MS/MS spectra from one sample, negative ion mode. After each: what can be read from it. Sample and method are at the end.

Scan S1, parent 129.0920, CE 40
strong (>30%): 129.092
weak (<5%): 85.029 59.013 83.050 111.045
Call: C7H13O2-; most likely C7H14O2 as [M-H]-. No structure assigned. Class: Fatty Acyls. RT 1 s.
Annotated peaks: 59.013: C2H3O2- (loss of C5H10); 83.050: C5H7O- (loss of C2H6O); 85.029: C4H5O2- (loss of C3H8); 129.092: C7H13O2- (precursor)

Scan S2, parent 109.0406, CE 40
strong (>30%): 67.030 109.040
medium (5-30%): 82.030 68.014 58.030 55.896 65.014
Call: C5H5N2O-; most likely C5H6N2O as [M-H]-. No structure assigned. RT 1 s.
Structure candidates for C5H6N2O [M-H]-, most likely first: N-[(Z)-2-cyanoethenyl]acetamide, CC(=O)NC=CC#N (0.30); N-(1-cyanoethenyl)acetamide, C=C(C#N)NC(C)=O (0.12); 1-Acetylimidazole, CC(=O)n1ccnc1 (0.04); not listed (0.54)
Annotated peaks: 65.014: C3HN2- (loss of C2H4O); 67.030: C3H3N2- (loss of C2H2O); 68.014: C3H2NO- (loss of C2H3N); 82.030: C4H4NO- (loss of HCN); 109.040: C5H5N2O- (precursor)

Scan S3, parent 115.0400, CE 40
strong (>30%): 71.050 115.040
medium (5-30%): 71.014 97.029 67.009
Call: C5H7O3-; most likely C5H8O3 as [M-H]-. No structure assigned. RT 1 s.
Structure candidates for C5H8O3 [M-H]-, most likely first: Levulinic acid, CC(=O)CCC(=O)O (0.34); 5-oxopentanoate, O=CCCCC(=O)O (0.15); not listed (0.51)
Annotated peaks: 71.014: C3H3O2- (loss of C2H4O); 71.050: C4H7O- (loss of CO2); 97.029: C5H5O2- (loss of H2O); 115.040: C5H7O3- (precursor)

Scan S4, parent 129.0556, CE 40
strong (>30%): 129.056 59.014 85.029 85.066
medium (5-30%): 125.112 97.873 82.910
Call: The ion is C6H9O3-. RT 3 s.
Annotated peaks: 59.014: C2H3O2- (loss of C4H6O); 85.029: C4H5O2- (loss of C2H4O); 85.066: C5H9O- (loss of CO2); 129.056: C6H9O3- (precursor)

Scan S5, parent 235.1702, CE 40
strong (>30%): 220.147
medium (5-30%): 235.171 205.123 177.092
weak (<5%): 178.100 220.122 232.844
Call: C15H23O2-; most likely C15H24O2 as [M-H]-. No structure assigned. Class: Phenols. RT 3 s.
Structure candidates for C15H24O2 [M-H]-, most likely first: 2,6-di-tert-butyl-4-methoxyphenol, COc1cc(C(C)(C)C)c(O)c(C(C)(C)C)c1 (0.30); 2,5-Di-tert-butyl-4-methoxyphenol, COc1cc(C(C)(C)C)c(O)cc1C(C)(C)C (0.16); not listed (0.54)
Annotated peaks: 177.092: C11H13O2- (loss of C4H10); 205.123: C13H17O2- (loss of C2H6); 220.147: C14H20O2-•; 235.171: C15H23O2- (precursor)

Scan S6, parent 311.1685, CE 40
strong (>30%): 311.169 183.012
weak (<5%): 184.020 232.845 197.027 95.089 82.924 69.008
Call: C17H27O3S-; most likely C17H28O3S as [M-H]-. No structure assigned. Class: Benzene and substituted derivatives. RT 4 s.
Structure candidates for C17H28O3S [M-H]-, most likely first: 4-undecan-3-ylbenzenesulfonic acid, CCCCCCCCC(CC)c1ccc(S(=O)(=O)O)cc1 (0.13); 4-undecan-6-ylbenzenesulfonic acid, CCCCCC(CCCCC)c1ccc(S(=O)(=O)O)cc1 (0.11); C11-LAS, CCCCCCC(CCCC)c1ccc(S(=O)(=O)O)cc1 (0.07); 4-undecan-2-ylbenzenesulfonic acid, CCCCCCCCCC(C)c1ccc(S(=O)(=O)O)cc1 (0.07); not listed (0.62)
Annotated peaks: 183.012: C8H7O3S-; 197.027: C9H9O3S-; 311.169: C17H27O3S- (precursor)

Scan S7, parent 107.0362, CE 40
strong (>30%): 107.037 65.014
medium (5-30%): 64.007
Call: C4H3N4-; most likely C4H4N4 as [M-H]-. No structure assigned. RT 4 s.
Annotated peaks: 64.007: C3N2-•; 65.014: C3HN2- (loss of CH2N2); 107.037: C4H3N4- (precursor)

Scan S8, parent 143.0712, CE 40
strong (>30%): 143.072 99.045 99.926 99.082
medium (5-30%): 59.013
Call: The ion is C7H11O3-. RT 4 s.
Annotated peaks: 59.013: C2H3O2- (loss of C5H8O); 99.045: C5H7O2- (loss of C2H4O); 99.082: C6H11O- (loss of CO2); 143.072: C7H11O3- (precursor)

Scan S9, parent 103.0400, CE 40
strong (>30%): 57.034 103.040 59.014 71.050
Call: The ion is C4H7O3-. RT 5 s.
Annotated peaks: 57.034: C3H5O- (loss of CH2O2); 59.014: C2H3O2- (loss of C2H4O); 103.040: C4H7O3- (precursor)

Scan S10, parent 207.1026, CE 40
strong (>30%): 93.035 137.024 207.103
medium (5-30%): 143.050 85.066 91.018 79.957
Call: C12H15O3-; most likely C12H16O3 as [M-H]-. No structure assigned. Class: Benzene and substituted derivatives. RT 7 s.
Structure candidates for C12H16O3 [M-H]-, most likely first: Isoamyl salicylate, CC(C)CCOC(=O)c1ccccc1O (0.32); Amyl salicylate, CCCCCOC(=O)c1ccccc1O (0.21); 2-methylbutyl 2-hydroxybenzoate, CCC(C)COC(=O)c1ccccc1O (0.04); not listed (0.43)
Annotated peaks: 85.066: C5H9O-; 93.035: C6H5O-; 137.024: C7H5O3- (loss of C5H10); 143.050: C10H7O- (loss of C2H8O2); 207.103: C12H15O3- (precursor)

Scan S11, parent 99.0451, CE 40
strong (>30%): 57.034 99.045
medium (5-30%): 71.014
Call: C5H7O2-; most likely C5H8O2 as [M-H]-. No structure assigned. RT 8 s.
Structure candidates for C5H8O2 [M-H]-, most likely first: Acetylacetone, CC(=O)CC(C)=O (0.04); 3-hydroxy-3-methylcyclobutan-1-one, CC1(O)CC(=O)C1 (0.03); CCC(=O)C(C)=O (0.03); not listed (0.90)
Annotated peaks: 57.034: C3H5O- (loss of C2H2O); 71.014: C3H3O2- (loss of C2H4); 99.045: C5H7O2- (precursor)

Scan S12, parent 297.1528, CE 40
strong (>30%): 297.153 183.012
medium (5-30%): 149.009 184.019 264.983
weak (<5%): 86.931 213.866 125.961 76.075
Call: The ion is C16H25O3S-. Class: Benzene and substituted derivatives. RT 9 s.
Annotated peaks: 183.012: C8H7O3S-; 184.019: C8H8O3S-•; 297.153: C16H25O3S- (precursor)

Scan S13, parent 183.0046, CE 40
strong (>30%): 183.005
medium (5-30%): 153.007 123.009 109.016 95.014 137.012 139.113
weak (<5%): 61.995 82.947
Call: 2,4-Dinitrophenol, C6H4N2O5, [M-H]-, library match (level 2). SMILES O=[N+]([O-])c1ccc(O)c([N+](=O)[O-])c1. RT 9 s.
Annotated peaks: 95.014: C5H3O2- (loss of CN2O3); 109.016: C5H3NO2-•; 183.005: C6H3N2O5- (precursor)

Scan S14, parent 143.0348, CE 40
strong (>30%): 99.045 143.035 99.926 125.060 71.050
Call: The ion is C6H7O4-. RT 10 s.
Annotated peaks: 71.050: C4H7O- (loss of C2O3); 99.045: C5H7O2- (loss of CO2); 143.035: C6H7O4- (precursor)

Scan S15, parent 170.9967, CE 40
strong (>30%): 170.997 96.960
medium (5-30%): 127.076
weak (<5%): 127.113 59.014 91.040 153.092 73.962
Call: The ion is C3H7O6S-. Class: Organic sulfuric acids and derivatives. RT 14 s.
Annotated peaks: 59.014: C2H3O2-; 96.960: HO4S- (loss of C3H6O2); 170.997: C3H7O6S- (precursor)

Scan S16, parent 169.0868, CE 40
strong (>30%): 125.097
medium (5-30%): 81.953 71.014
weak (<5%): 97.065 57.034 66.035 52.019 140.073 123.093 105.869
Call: C9H13O3-; most likely C9H14O3 as [M-H]-. No structure assigned. RT 17 s.
Structure candidates for C9H14O3 [M-H]-, most likely first: CC(=O)C1CC(C(=O)O)C1(C)C (0.07); 2,2-dimethyl-4-oxocyclohexane-1-carboxylic acid, CC1(C)CC(=O)CCC1C(=O)O (0.07); 3,3-dimethyl-4-oxocyclohexane-1-carboxylic acid, CC1(C)CC(C(=O)O)CCC1=O (0.05); 2,2-dimethyl-5-oxocyclohexane-1-carboxylic acid, CC1(C)CCC(=O)CC1C(=O)O (0.04); 1-methyl-2-oxabicyclo[2.2.2]octane-3-carboxylic acid, CC12CCC(CC1)C(C(=O)O)O2 (0.03); not listed (0.74)
Annotated peaks: 57.034: C3H5O-; 71.014: C3H3O2- (loss of C6H10O); 97.065: C6H9O- (loss of C3H4O2); 125.097: C8H13O- (loss of CO2)

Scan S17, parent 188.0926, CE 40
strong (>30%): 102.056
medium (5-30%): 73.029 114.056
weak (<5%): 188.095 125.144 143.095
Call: C8H14NO4-; most likely C8H15NO4 as [M-H]-. No structure assigned. Class: Carboxylic acids and derivatives. RT 18 s.
Structure candidates for C8H15NO4 [M-H]-, most likely first: 3-(2-carboxypropylamino)-2-methylpropanoic acid, CC(CNCC(C)C(=O)O)C(=O)O (0.33); methyl 3-[(3-methoxy-3-oxopropyl)amino]propanoate, COC(=O)CCNCCC(=O)OC (0.05); not listed (0.62)
Annotated peaks: 73.029: C3H5O2-; 102.056: C4H8NO2- (loss of C4H6O2); 114.056: C5H8NO2- (loss of C3H6O2); 188.095: C8H14NO4- (precursor)

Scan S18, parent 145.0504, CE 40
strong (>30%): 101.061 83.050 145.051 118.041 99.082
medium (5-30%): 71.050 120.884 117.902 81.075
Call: The ion is C6H9O4-. Class: Fatty Acyls. RT 20 s.
Annotated peaks: 71.050: C4H7O- (loss of C2H2O3); 83.050: C5H7O- (loss of CH2O3); 101.061: C5H9O2- (loss of CO2); 145.051: C6H9O4- (precursor)

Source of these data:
Mass spectrometer: Thermo Q Exactive HF-X Orbitrap
Study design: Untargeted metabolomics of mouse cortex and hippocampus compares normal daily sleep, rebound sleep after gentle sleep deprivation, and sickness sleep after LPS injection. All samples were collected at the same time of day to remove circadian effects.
Preparation in this study: Tissue (10 mg) extracted in 80% methanol with heavy-labelled internal standards; HILIC ZIC-pHILIC pH 9; Q Exactive HF-X, positive/negative polarity switching, full MS; pooled QC injected regularly.
Sample: method: data-dependent MS/MS, negative mode; run type: pooled QC; chromatography: HILIC; SeQuant ZIC- pHILIC (150 x 2.1mm,5um); material: Brain
Title: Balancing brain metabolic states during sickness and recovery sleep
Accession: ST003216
